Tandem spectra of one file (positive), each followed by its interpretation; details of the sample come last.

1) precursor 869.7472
[869.7385, 1.00] = C51H102N2O6P+ precursor, [184.0728, 0.17] = C5H15NO4P+, [858.6894, 0.05], [810.5967, 0.03], [684.6129, 0.01], [821.6024, 0.01], [866.9734, 0.01], [697.6022, 0.01] = C41H82N2O4P+, [500.3470, 0.01] = C27H51NO5P+, [685.5944, 0.01] = C41H82O5P+
Assignment: sphingomyelin; SM 46:2;O2; C51H101N2O6P; [M+H]+. Sum composition; the individual chains are not resolved. RT 520 s.

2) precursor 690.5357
[299.2563, 1.00] = C18H35O3+, [313.2728, 0.75] = C19H37O3+, [392.2910, 0.68] = C20H43NO4P+, [575.5051, 0.44] = C37H67O4+, [378.2751, 0.32] = C19H41NO4P+, [549.5228, 0.31] = C36H69O3+, [280.3031, 0.13], [406.3037, 0.12], [307.2983, 0.09] = C21H39O+, [673.4630, 0.09], [672.5293, 0.09] = C38H75NO6P+, [549.4832, 0.08], [436.2939, 0.07], [549.5534, 0.06], [243.2387, 0.05], [184.0700, 0.05], [672.5842, 0.04], [294.3264, 0.04]
Assignment: Likely formula C38H76NO7P ([M+H]+, ion C38H77NO7P+). Confidence 0.91. RT 441 s.

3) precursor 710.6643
[675.6249, 1.00] = C44H83O4+, [710.6609, 0.56] = C44H88NO5+ precursor, [411.3818, 0.33] = C26H51O3+, [339.2861, 0.28], [693.6226, 0.06], [264.2665, 0.05], [425.3915, 0.05]
Assignment: Likely formula C44H84O5 ([M+NH4]+, ion C44H88NO5+). Confidence 0.99. RT 570 s.

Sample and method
Run type: pooled QC
Data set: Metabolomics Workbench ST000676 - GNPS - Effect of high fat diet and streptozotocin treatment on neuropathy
